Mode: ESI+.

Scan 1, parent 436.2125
DOMINANT [50-100%]	380.223 [C24H30NO3+ (C2O2 lost)]
MAJOR [15-50%]	436.211 [precursor] 408.218 [C25H30NO4+ (CO lost)] 311.188 [C20H25NO2+•] 390.208 [C25H28NO3+ (CH2O2 lost)] 322.180 [C21H24NO2+] 107.086 [C8H11+] 350.176 [C22H24NO3+ (C4H6O2 lost)]
MINOR [4-15%]	268.134 [C17H18NO2+] 362.212 [C24H28NO2+ (C2H2O3 lost)] 282.113 [C17H16NO3+] 105.070 [C8H9+] 216.066 [C12H10NO3+] 296.163 [C19H22NO2+] 294.184 [C20H24NO+] 121.101 [C9H13+] 418.203 [C26H28NO4+ (H2O lost)] 93.070 [C7H9+] 133.065 [C9H9O+] 254.118 [C16H16NO2+] 119.086 [C9H11+] 204.103 [C12H14NO2+]
ID: Ion formula C26H30NO5+; adduct and structure open. Retention 11.9 min.

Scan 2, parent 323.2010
DOMINANT [50-100%]	239.107 [C16H15O2+ (C6H12 lost)]
MAJOR [15-50%]	323.200 [precursor] 81.070 [C6H9+] 107.086 [C8H11+] 291.101 95.086 [C7H11+]
MINOR [4-15%]	137.060 [C8H9O2+] 121.102 [C9H13+] 109.101 [C8H13+] 229.124 [C15H17O2+ (C7H10 lost)] 161.060 [C10H9O2+] 123.081 [C8H11O+] 93.070 [C7H9+] 209.079 253.123 [C17H17O2+ (C5H10 lost)] 119.086 [C9H11+] 137.097 [C9H13O+] 193.102 [C15H13+] 277.217 265.105 95.049 [C6H7O+] 221.096 [C16H13O+]
ID: Precursor ion composition C22H27O2+; no structure assigned. Retention 12.2 min.

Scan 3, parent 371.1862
DOMINANT [50-100%]	371.187 [precursor] 297.185 [C20H25O2+ (C2H2O3 lost)]
MAJOR [15-50%]	325.180 [C21H25O3+ (CH2O2 lost)] 231.102 [C14H15O3+] 281.190 [C20H25O+ (C2H2O4 lost)] 353.176 [C22H25O4+ (H2O lost)] 187.112 [C13H15O+] 151.039 [C8H7O3+]
MINOR [4-15%]	217.123 [C14H17O2+] 119.086 [C9H11+] 189.091 [C12H13O2+] 95.086 [C7H11+] 229.123 [C15H17O2+] 147.117 [C11H15+] 107.086 [C8H11+] 121.101 [C9H13+] 239.143 [C17H19O+] 93.070 [C7H9+] 133.102 [C10H13+] 203.107 [C13H15O2+] 241.123 [C16H17O2+] 225.128 [C16H17O+]
ID: Tentative composition C22H27O5+. Retention 12.0 min.

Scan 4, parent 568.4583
DOMINANT [50-100%]	368.353 [C23H46NO2+] 568.458 [precursor] 311.294 [C20H39O2+] 102.092 [C5H12NO+]
MAJOR [15-50%]	123.117 [C9H15+] 81.070 [C6H9+]
MINOR [4-15%]	84.081 [C5H10N+] 95.086 [C7H11+] 394.369 [C25H48NO2+]
TRACE [0-4%]	128.107 71.086 328.321 79.054 85.101 101.023 85.065 121.101 109.101 447.347 83.086 241.144
ID: Ion C33H62NO6+, likely [M+H]+ of C33H61NO6; structure open. Retention 12.0 min.
Candidates for C33H61NO6 [M+H]+, with the chance of each: CCCCCCCCCCCCCCCCCC(=O)OCCN1C(C)(C)CC(OC(=O)CCC(=O)O)CC1(C)C (in silico) (0.22); something else (0.78)

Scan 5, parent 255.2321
DOMINANT [50-100%]	81.070 [C6H9+] 83.086 [C6H11+] 95.086 [C7H11+] 219.211 [C16H27+ (2 H2O lost)] 97.101 [C7H13+] 121.101 [C9H13+] 93.070 [C7H9+] 107.086 [C8H11+] 149.133 135.117 [C10H15+] 71.086 [C5H11+] 109.102 [C8H13+]
MAJOR [15-50%]	97.065 [C6H9O+] 163.149 237.222 [C16H29O+ (H2O lost)] 111.081 [C7H11O+] 125.096 [C8H13O+] 123.117 [C9H15+] 85.102 [C6H13+] 210.114 139.112 [C9H15O+] 79.055 [C6H7+]
ID: The ion is best explained as C16H31O2+. Retention 12.3 min.

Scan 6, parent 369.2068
DOMINANT [50-100%]	369.206 [precursor]
MAJOR [15-50%]	247.097 [C14H15O4+] 287.128 [C17H19O4+ (C6H10 lost)]
MINOR [4-15%]	219.102 [C13H15O3+] 259.096 [C15H15O4+] 191.107 [C12H15O2+] 229.087 [C14H13O3+] 203.107 [C13H15O2+] 201.091 [C13H13O2+] 173.096 [C12H13O+] 109.101 [C8H13+] 231.102 [C14H15O3+] 121.101 [C9H13+] 241.123 [C16H17O2+]
TRACE [0-4%]	313.143 [C19H21O4+ (C4H8 lost)] 213.092 [C14H13O2+] 232.074 81.070 [C6H9+] 159.081 [C11H11O+] 351.194 259.132 [C16H19O3+] 243.102 [C15H15O3+]
ID: Tentative composition C23H29O4+. Retention 12.3 min.

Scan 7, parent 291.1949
DOMINANT [50-100%]	291.195 [precursor] 165.092 [C10H13O2+] 93.070 [C7H9+]
MAJOR [15-50%]	81.070 [C6H9+] 107.086 [C8H11+] 105.070 [C8H9+] 95.086 [C7H11+] 273.186 [C18H25O2+ (H2O lost)] 121.102 [C9H13+] 109.102 [C8H13+] 145.101 [C11H13+] 119.086 [C9H11+] 79.055 [C6H7+] 135.117 [C10H15+] 135.081 [C9H11O+] 123.081 [C8H11O+] 245.190 137.097 [C9H13O+] 107.049 [C7H7O+] 125.108 95.050 [C6H7O+] 147.117 [C11H15+]
ID: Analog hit: FA 18:4 | [M+H]+ | delta +13.9793 | +O -H2. 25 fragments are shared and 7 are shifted. So [M+H]+ of C18H26O3. Treat the relationship as a lead only. Retention 12.2 min.

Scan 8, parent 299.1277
DOMINANT [50-100%]	195.066 [C10H11O4+] 213.076 299.127 [precursor]
MAJOR [15-50%]	127.076 [C7H11O2+] 81.070 [C6H9+]
MINOR [4-15%]	83.013 [C4H3O2+] 109.065 [C7H9O+] 125.060 [C7H9O2+] 177.055 [C10H9O3+] 153.055 [C8H9O3+] 152.047 149.060 [C9H9O2+] 167.070 [C9H11O3+] 95.086 [C7H11+]
TRACE [0-4%]	97.065 83.049 109.101 93.070 79.054 131.049 107.086 119.086
ID: Ion C18H19O4+, likely [M+H]+ of C18H18O4; structure open. Retention 11.9 min.
Candidates for C18H18O4 [M+H]+, with the chance of each: CC1=C(O)C(C)(C)C2=C(C(=O)CC(c3ccccc3)O2)C1=O (0.24); CC1=C(O)C(C)(C)C(=O)C2=C1OC(c1ccccc1)CC2=O (0.10); CC1C(=O)C(C(=O)C=Cc2ccccc2)C(=O)C(C)(C)C1=O (0.07); something else (0.59)

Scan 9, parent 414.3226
DOMINANT [50-100%]	84.045 [C4H6NO+] 144.066 [C6H10NO3+]
MAJOR [15-50%]	126.055 [C6H8NO2+] 96.045 [C5H6NO+] 336.290 [C21H38NO2+ (C2H6O3 lost)]
MINOR [4-15%]	119.086 [C9H11+] 348.290 [C22H38NO2+ (CH6O3 lost)] 414.322 [precursor] 396.188 396.311 [C23H42NO4+ (H2O lost)] 95.086 [C7H11+] 81.070 [C6H9+]
TRACE [0-4%]	145.061 107.086 109.029 98.060 109.101 162.076 135.081 81.034 99.044 83.086
ID: Ion formula C23H44NO5+; adduct and structure open. Retention 12.3 min.

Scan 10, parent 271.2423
DOMINANT [50-100%]	271.243 [precursor]
MAJOR [15-50%]	95.086 [C7H11+] 254.113 161.133 [C12H17+] 107.086 [C8H11+] 109.101 [C8H13+] 121.101 [C9H13+] 147.117 [C11H15+] 119.086 [C9H11+] 215.180 [C16H23+ (C4H8 lost)] 133.102 [C10H13+] 201.165 [C15H21+ (C5H10 lost)] 81.070 [C6H9+] 159.117 [C12H15+]
MINOR [4-15%]	187.149 [C14H19+ (C6H12 lost)] 175.149 [C13H19+ (C7H12 lost)] 145.102 [C11H13+] 149.133 [C11H17+] 123.117 [C9H15+] 173.133 [C13H17+ (C7H14 lost)] 239.090 135.117 [C10H15+]
ID: Ion formula C20H31+; adduct and structure open. Retention 12.2 min.

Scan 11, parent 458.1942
DOMINANT [50-100%]	458.194 [precursor]
MAJOR [15-50%]	430.200 [C25H29NNaO4+ (CO lost)] 414.205 [C25H29NNaO3+ (CO2 lost)] 417.167 [C24H26NaO5+ (C2H3N lost)]
MINOR [4-15%]	346.143 320.090 [C17H15NNaO4+] 389.161 361.167 386.210
TRACE [0-4%]	82.066 [C5H8N+] 372.158 95.086 [C7H11+] 109.101 [C8H13+] 81.070 [C6H9+] 374.097 121.101 [C9H13+] 119.086 [C9H11+] 107.086 330.110 402.204 306.075 123.042
ID: Ion formula C26H29NNaO5+; adduct and structure open. This ion alone may not settle the call. Retention 12.0 min.

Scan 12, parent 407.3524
DOMINANT [50-100%]	95.086 [C7H11+] 389.342 [C26H45O2+ (H2O lost)] 81.070 [C6H9+] 121.101 [C9H13+]
MAJOR [15-50%]	109.101 [C8H13+] 135.117 [C10H15+] 93.070 [C7H9+] 107.086 [C8H11+] 407.355 [precursor] 105.070 [C8H9+] 123.117 [C9H15+] 79.055 [C6H7+] 83.086 [C6H11+] 324.124 119.086 [C9H11+] 97.101 [C7H13+] 371.332 [C26H43O+ (2 H2O lost)] 149.133 [C11H17+] 91.054 [C7H7+] 133.101 [C10H13+] 123.081 [C8H11O+] 71.086 [C5H11+]
ID: Ion formula C26H47O3+; adduct and structure open. Retention 11.8 min.

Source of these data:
Organism: Solanum lycopersicum
MS platform: Q Exactive
Study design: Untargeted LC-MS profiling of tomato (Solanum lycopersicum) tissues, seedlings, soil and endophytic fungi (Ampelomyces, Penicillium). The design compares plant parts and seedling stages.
Material: Surface
Extract: moist swab (50% ethanol)
Method: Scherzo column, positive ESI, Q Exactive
Dataset: Tomato Endophyte Positive Mode
Accession: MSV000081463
